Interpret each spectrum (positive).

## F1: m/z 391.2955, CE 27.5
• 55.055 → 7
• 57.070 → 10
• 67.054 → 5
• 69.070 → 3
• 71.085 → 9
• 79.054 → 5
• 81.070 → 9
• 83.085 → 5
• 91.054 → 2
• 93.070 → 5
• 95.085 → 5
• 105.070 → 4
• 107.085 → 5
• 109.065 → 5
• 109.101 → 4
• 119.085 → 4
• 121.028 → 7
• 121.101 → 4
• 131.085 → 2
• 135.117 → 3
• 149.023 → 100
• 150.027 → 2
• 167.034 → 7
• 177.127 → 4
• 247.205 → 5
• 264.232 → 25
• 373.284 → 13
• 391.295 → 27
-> Composition C23H39N2O3+; not identified further.
Assigned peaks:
- 391.295 = precursor
- 373.284 = C23H37N2O2+ (loss of H2O)
- 264.232 = C17H30NO+ (loss of C6H9NO2)
- 247.205 = C17H27O+ (loss of C6H12N2O2)
- 177.127 = C12H17O+
- 149.023 = C8H5O3+
- 121.028 = C7H5O2+
- 109.065 = C7H9O+
- 107.085 = C8H11+
- 95.085 = C7H11+
- 93.070 = C7H9+
- 83.085 = C6H11+
- 81.070 = C6H9+
- 79.054 = C6H7+
- 71.085 = C5H11+
- 67.054 = C5H7+
- 57.070 = C4H9+
- 55.055 = C4H7+

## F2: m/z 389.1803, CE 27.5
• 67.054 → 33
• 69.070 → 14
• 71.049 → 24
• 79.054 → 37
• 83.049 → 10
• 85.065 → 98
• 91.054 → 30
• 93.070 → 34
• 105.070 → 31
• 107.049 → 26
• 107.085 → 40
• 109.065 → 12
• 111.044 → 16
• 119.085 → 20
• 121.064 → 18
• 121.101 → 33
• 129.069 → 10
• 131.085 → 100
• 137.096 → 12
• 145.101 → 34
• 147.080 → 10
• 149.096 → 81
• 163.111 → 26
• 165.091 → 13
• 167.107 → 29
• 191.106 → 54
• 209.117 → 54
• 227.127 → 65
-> Ion C18H29O9+, likely [M+H]+ of C18H28O9; structure open. Likely class: Fatty Acyls.
Possible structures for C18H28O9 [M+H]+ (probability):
- 9% 12:4+3O fatty acyl hexoside, O=C(O)CC1CCC(=O)C1CC=CCCOC1OC(CO)C(O)C(O)C1O
- 5% CC=CC(CC1C(=O)CCC1CC(=O)O)OC1OC(CO)C(O)C(O)C1O
- 3% O=C(O)CC1CCC(=O)C1CC=CCCOC1(O)C(CO)OCC(O)C1O
- 83% other
Assigned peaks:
- 227.127 = C12H19O4+ (loss of C6H10O5)
- 209.117 = C12H17O3+ (loss of C6H12O6)
- 191.106 = C12H15O2+ (loss of C6H14O7)
- 167.107 = C10H15O2+
- 165.091 = C10H13O2+
- 163.111 = C11H15O+
- 149.096 = C10H13O+
- 147.080 = C10H11O+
- 145.101 = C11H13+
- 137.096 = C9H13O+
- 131.085 = C10H11+
- 129.069 = C10H9+
- 121.101 = C9H13+
- 121.064 = C8H9O+
- 119.085 = C9H11+
- 111.044 = C6H7O2+
- 109.065 = C7H9O+
- 107.085 = C8H11+
- 107.049 = C7H7O+
- 105.070 = C8H9+
- 93.070 = C7H9+
- 91.054 = C7H7+
- 85.065 = C5H9O+
- 83.049 = C5H7O+
- 79.054 = C6H7+
- 71.049 = C4H7O+
- 69.070 = C5H9+
- 67.054 = C5H7+

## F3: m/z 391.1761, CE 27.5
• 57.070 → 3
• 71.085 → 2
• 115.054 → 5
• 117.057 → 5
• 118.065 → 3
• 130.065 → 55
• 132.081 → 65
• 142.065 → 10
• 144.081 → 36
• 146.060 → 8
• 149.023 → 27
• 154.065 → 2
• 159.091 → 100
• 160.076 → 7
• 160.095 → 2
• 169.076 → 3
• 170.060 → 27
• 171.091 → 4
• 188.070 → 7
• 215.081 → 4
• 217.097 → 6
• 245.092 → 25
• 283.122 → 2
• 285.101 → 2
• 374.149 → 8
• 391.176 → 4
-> [M+H]+, C22H22N4O3, NC(Cc1c[nH]c2ccccc12)C(=O)NC(Cc1c[nH]c2ccccc12)C(=O)O, H-trp-trp-oh [level 2]. Belongs to Carboxylic acids and derivatives. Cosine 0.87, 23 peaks.
Assigned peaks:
- 391.176 = precursor
- 374.149 = C22H20N3O3+ (loss of NH3)
- 285.101 = C19H13N2O+ (loss of C3H10N2O2)
- 283.122 = C20H15N2+ (loss of C2H8N2O3)
- 245.092 = C13H13N2O3+ (loss of C9H10N2)
- 217.097 = C12H13N2O2+ (loss of C10H10N2O)
- 215.081 = C12H11N2O2+ (loss of C10H12N2O)
- 188.070 = C11H10NO2+ (piece *C(Cc1c[nH]c2ccccc12)C(=O)O)
- 171.091 = C11H11N2+
- 170.060 = C11H8NO+
- 169.076 = C11H9N2+
- 159.091 = C10H11N2+ tryptophan immonium
- 154.065 = C11H8N+
- 146.060 = C9H8NO+
- 144.081 = C10H10N+
- 142.065 = C10H8N+
- 132.081 = C9H10N+ (piece *Cc1c[nH]c2ccccc12)
- 130.065 = C9H8N+ indolylmethyl (quinolinium)
- 118.065 = C8H8N+ (piece *c1c[nH]c2ccccc12)
- 115.054 = C9H7+

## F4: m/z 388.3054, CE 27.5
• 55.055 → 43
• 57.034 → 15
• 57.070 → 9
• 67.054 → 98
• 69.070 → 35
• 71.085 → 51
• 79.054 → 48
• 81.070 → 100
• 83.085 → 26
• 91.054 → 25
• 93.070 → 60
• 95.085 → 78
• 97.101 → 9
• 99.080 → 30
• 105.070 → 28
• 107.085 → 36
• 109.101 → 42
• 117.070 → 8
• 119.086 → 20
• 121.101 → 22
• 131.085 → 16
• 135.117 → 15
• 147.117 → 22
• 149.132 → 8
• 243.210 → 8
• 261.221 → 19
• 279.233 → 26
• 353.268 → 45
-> Composition C21H42NO5+; not identified further.
Assigned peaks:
- 353.268 = C21H37O4+ (loss of H2O + NH3)
- 279.233 = C18H31O2+ (loss of C3H11NO3)
- 261.221 = C18H29O+ (loss of C3H13NO4)
- 243.210 = C18H27+ (loss of C3H15NO5)
- 149.132 = C11H17+
- 147.117 = C11H15+
- 135.117 = C10H15+
- 131.085 = C10H11+
- 121.101 = C9H13+
- 119.086 = C9H11+
- 117.070 = C9H9+
- 109.101 = C8H13+
- 107.085 = C8H11+
- 105.070 = C8H9+
- 99.080 = C6H11O+
- 97.101 = C7H13+
- 95.085 = C7H11+
- 93.070 = C7H9+
- 91.054 = C7H7+
- 83.085 = C6H11+
- 81.070 = C6H9+
- 79.054 = C6H7+
- 71.085 = C5H11+
- 69.070 = C5H9+
- 67.054 = C5H7+
- 57.070 = C4H9+
- 57.034 = C3H5O+
- 55.055 = C4H7+

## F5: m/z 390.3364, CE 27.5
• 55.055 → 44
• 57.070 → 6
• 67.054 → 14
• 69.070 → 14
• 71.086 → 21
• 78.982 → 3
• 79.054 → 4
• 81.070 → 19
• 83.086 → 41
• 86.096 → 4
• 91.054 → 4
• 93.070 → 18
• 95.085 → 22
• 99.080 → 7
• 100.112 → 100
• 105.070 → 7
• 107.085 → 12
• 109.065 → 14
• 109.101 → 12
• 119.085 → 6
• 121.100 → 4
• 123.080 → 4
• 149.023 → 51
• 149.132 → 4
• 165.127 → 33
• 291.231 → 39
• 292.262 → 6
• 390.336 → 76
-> Composition C25H44NO2+; not identified further.
Assigned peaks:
- 390.336 = precursor
- 292.262 = C19H34NO+ (loss of C6H10O)
- 291.231 = C19H31O2+ (loss of C6H13N)
- 165.127 = C11H17O+
- 149.132 = C11H17+
- 123.080 = C8H11O+
- 121.100 = C9H13+
- 119.085 = C9H11+
- 109.101 = C8H13+
- 109.065 = C7H9O+
- 107.085 = C8H11+
- 105.070 = C8H9+
- 100.112 = C6H14N+
- 99.080 = C6H11O+
- 95.085 = C7H11+
- 93.070 = C7H9+
- 83.086 = C6H11+
- 81.070 = C6H9+
- 79.054 = C6H7+
- 71.086 = C5H11+
- 69.070 = C5H9+
- 67.054 = C5H7+
- 57.070 = C4H9+
- 55.055 = C4H7+

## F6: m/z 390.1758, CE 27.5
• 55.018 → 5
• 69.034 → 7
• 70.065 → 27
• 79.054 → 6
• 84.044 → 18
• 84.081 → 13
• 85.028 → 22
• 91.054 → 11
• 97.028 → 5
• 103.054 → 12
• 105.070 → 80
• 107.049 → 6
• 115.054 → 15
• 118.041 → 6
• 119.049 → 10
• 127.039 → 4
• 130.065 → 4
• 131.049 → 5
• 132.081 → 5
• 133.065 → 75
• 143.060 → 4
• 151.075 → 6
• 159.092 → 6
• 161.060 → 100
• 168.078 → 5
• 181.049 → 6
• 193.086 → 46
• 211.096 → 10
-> Composition C17H28NO9+; not identified further.
Assigned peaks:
- 211.096 = C11H15O4+ (loss of C6H13NO5)
- 193.086 = C11H13O3+ (loss of C6H15NO6)
- 181.049 = C9H9O4+
- 161.060 = C10H9O2+
- 151.075 = C9H11O2+
- 133.065 = C9H9O+
- 131.049 = C9H7O+
- 127.039 = C6H7O3+
- 119.049 = C8H7O+
- 115.054 = C9H7+
- 107.049 = C7H7O+
- 105.070 = C8H9+
- 103.054 = C8H7+
- 97.028 = C5H5O2+
- 91.054 = C7H7+
- 85.028 = C4H5O2+
- 79.054 = C6H7+
- 69.034 = C4H5O+
- 55.018 = C3H3O+

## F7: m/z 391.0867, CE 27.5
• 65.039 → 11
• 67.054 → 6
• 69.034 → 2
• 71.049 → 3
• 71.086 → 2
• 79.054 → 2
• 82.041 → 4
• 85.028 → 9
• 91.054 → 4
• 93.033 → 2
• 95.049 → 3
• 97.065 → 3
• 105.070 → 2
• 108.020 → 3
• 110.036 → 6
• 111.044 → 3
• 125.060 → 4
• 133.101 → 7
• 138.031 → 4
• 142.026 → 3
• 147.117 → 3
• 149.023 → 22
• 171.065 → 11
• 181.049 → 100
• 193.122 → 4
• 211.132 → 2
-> Ion formula probably C15H19O12+.
Assigned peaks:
- 181.049 = C9H9O4+
- 171.065 = C8H11O4+
- 149.023 = C8H5O3+
- 133.101 = C10H13+
- 125.060 = C7H9O2+
- 91.054 = C7H7+
- 85.028 = C4H5O2+
- 67.054 = C5H7+
- 65.039 = C5H5+

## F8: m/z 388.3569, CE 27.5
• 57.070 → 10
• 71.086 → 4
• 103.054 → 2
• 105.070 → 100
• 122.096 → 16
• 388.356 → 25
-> Level 2: C26H45NO | [M+H]+ | C(CCCCCCC)CCCCCCCCCC(=O)NCCc1ccccc1 Branching and double-bond position are not determined by this spectrum.
Assigned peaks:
- 388.356 = precursor
- 122.096 = C8H12N+
- 105.070 = C8H9+
- 103.054 = C8H7+
- 71.086 = C5H11+
- 57.070 = C4H9+

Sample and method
Organism listed for the study: Glycine max
MS platform: Q Exactive
Project: Reference metabolome of Glycine max, several tissues, redundant spectra removed
